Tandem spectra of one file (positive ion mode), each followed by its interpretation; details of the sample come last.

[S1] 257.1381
83.050 16 C5H7O+
101.060 12 C5H9O2+
107.049 17 C7H7O+
109.065 28 C7H9O+
113.060 15 C6H9O2+
123.081 10 C8H11O+
133.101 12 C10H13+
153.054 10 C8H9O3+
157.049 100 C7H9O4+
161.096 13 C11H13O+
165.091 66 C10H13O2+
167.070 35 C9H11O3+
179.107 24 C11H15O2+
181.086 24 C10H13O3+
193.122 14 C12H17O2+
207.102 20 C12H15O3+
211.112 10
221.117 17 C13H17O3+
221.201 24
225.112 18 C12H17O4+
239.128 28 C13H19O4+
257.136 47 C13H21O5+ (precursor)
What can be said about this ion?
Ion formula C13H21O5+; adduct and structure open. (p = 0.99). Eluted at 327 s.

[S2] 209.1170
93.070 9 C7H9+
107.049 9 C7H7O+
107.086 11 C8H11+
109.065 9 C7H9O+
121.065 15 C8H9O+
121.101 15 C9H13+
123.081 22 C8H11O+
135.080 15 C9H11O+
145.101 11 C11H13+
149.060 13 C9H9O2+
149.096 26 C10H13O+
151.075 17 C9H11O2+
153.091 12 C9H13O2+
163.075 14 C10H11O2+
163.112 24 C11H15O+
167.070 32 C9H11O3+
167.106 10 C10H15O2+
181.086 10 C10H13O3+
191.071 10
191.107 30 C12H15O2+
191.143 16
209.117 100 C12H17O3+ (precursor)
What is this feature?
Ion formula C12H17O3+; adduct and structure open. (p = 1.00). Eluted at 332 s.

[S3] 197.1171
93.070 7 C7H9+
95.050 6 C6H7O+
95.086 7 C7H11+
99.044 7 C5H7O2+
105.070 6 C8H9+
107.086 14 C8H11+
109.065 6 C7H9O+
109.102 9 C8H13+
119.086 9 C9H11+
121.065 6 C8H9O+
123.081 14 C8H11O+
133.101 44 C10H13+
135.117 24 C10H15+
137.060 7 C8H9O2+
137.096 25 C9H13O+
139.075 11 C8H11O2+
151.075 5 C9H11O2+
151.112 28 C10H15O+
161.096 23 C11H13O+
165.091 13 C10H13O2+
179.107 100 C11H15O2+
197.117 87 C11H17O3+ (precursor)
Best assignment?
Ion formula C11H17O3+; adduct and structure open. (p = 1.00). Eluted at 324 s.

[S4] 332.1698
97.065 4 C6H9O+
107.050 18 C7H7O+
111.044 9 C6H7O2+
115.039 4 C5H7O3+
135.044 10 C8H7O2+
153.055 33 C8H9O3+
167.070 100 C9H11O3+
191.071 8
205.086 4 C12H13O3+
223.096 7 C12H15O4+
233.081 7 C13H13O4+
237.112 5 C13H17O4+
251.091 8 C13H15O5+
251.128 4 C14H19O4+
255.123 5 C13H19O5+
265.107 51 C14H17O5+
269.138 6 C14H21O5+
283.118 7 C14H19O6+
297.133 20 C15H21O6+
314.141 7
314.175 4
315.143 8
What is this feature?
Ion C15H26NO7+, likely [M+NH4]+ of C15H22O7; structure open. (p = 0.97). Eluted at 324 s.

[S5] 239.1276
85.029 31 C4H5O2+
97.065 45 C6H9O+
107.049 60 C7H7O+
109.065 64 C7H9O+
111.044 22 C6H7O2+
123.081 23 C8H11O+
133.101 19 C10H13+
137.096 20 C9H13O+
151.075 18 C9H11O2+
153.091 19 C9H13O2+
161.096 21 C11H13O+
165.091 77 C10H13O2+
167.070 87 C9H11O3+
175.112 28 C12H15O+
179.107 39 C11H15O2+
181.086 47 C10H13O3+
193.086 18 C11H13O3+
193.122 64 C12H17O2+
203.070 24
203.106 24 C13H15O2+
221.117 99 C13H17O3+
239.127 100 C13H19O4+ (precursor)
Best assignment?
Ion formula C13H19O4+; adduct and structure open. (p = 1.00). Eluted at 328 s.

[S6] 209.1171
93.070 15 C7H9+
95.050 12 C6H7O+
107.086 22 C8H11+
109.065 13 C7H9O+
121.065 15 C8H9O+
121.101 21 C9H13+
131.086 12 C10H11+
135.080 20 C9H11O+
135.117 13 C10H15+
145.101 24 C11H13+
149.060 19 C9H9O2+
149.096 37 C10H13O+
153.091 15 C9H13O2+
163.075 16 C10H11O2+
163.112 42 C11H15O+
167.107 11 C10H15O2+
171.065 22
177.055 16
191.070 14
191.107 43 C12H15O2+
191.143 23
209.118 100 C12H17O3+ (precursor)
Annotation?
Ion formula C12H17O3+; adduct and structure open. (p = 1.00). Eluted at 323 s.

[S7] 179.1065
81.070 4 C6H9+
91.055 8 C7H7+
93.070 5 C7H9+
95.050 3
105.070 16 C8H9+
107.086 7 C8H11+
109.065 3
109.102 5 C8H13+
119.086 11 C9H11+
121.101 6 C9H13+
123.081 3
123.117 3
128.951 9
133.101 87 C10H13+
137.096 8 C9H13O+
138.091 3
143.086 5 C11H11+
146.961 9
151.112 56 C10H15O+
161.096 26 C11H13O+
169.977 6
179.107 100 C11H15O2+ (precursor)
Best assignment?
Ion formula C11H15O2+; adduct and structure open. (p = 1.00). Eluted at 322 s.

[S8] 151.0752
67.055 2
79.055 5 C6H7+
81.070 3
95.086 10 C7H11+
105.070 28 C8H9+
107.086 2
123.081 100 C8H11O+
133.065 5 C9H9O+
151.075 17 C9H11O2+ (precursor)
Identity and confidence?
Ion formula C9H11O2+; adduct and structure open. (p = 1.00). Eluted at 329 s.

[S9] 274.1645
104.071 3
111.044 3
113.060 3
137.096 3
147.080 6 C10H11O+
161.096 8 C11H13O+
165.091 15 C10H13O2+
179.106 8 C11H15O2+
182.089 3
183.102 5 C10H15O3+
189.091 20 C12H13O2+
197.117 7 C11H17O3+
207.102 41 C12H15O3+
221.117 3
224.100 5
225.112 100 C12H17O4+
239.091 4
239.127 9
242.139 3
256.097 4
256.154 3
257.138 17 C13H21O5+
Best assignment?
Ion formula C13H24NO5+; adduct and structure open. (p = 1.00). Eluted at 333 s.

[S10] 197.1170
93.070 6 C7H9+
95.050 5 C6H7O+
95.086 5 C7H11+
105.070 4 C8H9+
107.086 15 C8H11+
109.065 5 C7H9O+
109.101 8 C8H13+
119.086 9 C9H11+
123.081 13 C8H11O+
123.117 5 C9H15+
133.101 18 C10H13+
135.117 22 C10H15+
137.060 9 C8H9O2+
137.096 22 C9H13O+
139.075 7 C8H11O2+
151.075 5 C9H11O2+
151.112 20 C10H15O+
161.096 16 C11H13O+
165.091 7 C10H13O2+
179.070 9
179.107 75 C11H15O2+
197.117 100 C11H17O3+ (precursor)
Annotation?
Ion C11H17O3+, likely [M+H]+ of C11H16O3; structure open. (p = 0.88). Eluted at 330 s.
Chance of each structure for C11H16O3 [M+H]+: 0.24 Loliolide, CC1(C)CC(O)CC2(C)OC(=O)C=C12; 0.76 something else

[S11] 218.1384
81.070 2
95.086 4
105.070 5 C8H9+
123.081 33 C8H11O+
133.065 3
141.091 5 C8H13O2+
151.075 100 C9H11O2+
169.086 6 C9H13O3+
183.102 42 C10H15O3+
187.096 7 C9H15O4+
201.112 28 C10H17O4+
Best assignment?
Ion formula C10H20NO4+; adduct and structure open. (p = 1.00). Eluted at 328 s.

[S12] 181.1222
56.966 5
93.070 11 C7H9+
95.086 7 C7H11+
105.070 5 C8H9+
107.086 17 C8H11+
109.065 100 C7H9O+
111.081 5 C7H11O+
116.972 22
119.086 4 C9H11+
121.065 8 C8H9O+
121.101 46 C9H13+
123.081 46 C8H11O+
135.080 9 C9H11O+
135.117 17 C10H15+
139.075 5 C8H11O2+
139.988 18
145.101 8 C11H13+
153.091 7 C9H13O2+
163.039 9
163.075 6
163.112 38 C11H15O+
181.122 62 C11H17O2+ (precursor)
Best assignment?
Ion formula C11H17O2+; adduct and structure open. (p = 1.00). Eluted at 328 s.

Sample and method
Species named by the depositors: Synechococcus and Environmental
Acquired on: Q-Exactive HF
Preparation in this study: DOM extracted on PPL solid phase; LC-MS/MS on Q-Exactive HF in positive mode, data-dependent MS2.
Method: Q-Exactive HF, positive mode, MS2
Study: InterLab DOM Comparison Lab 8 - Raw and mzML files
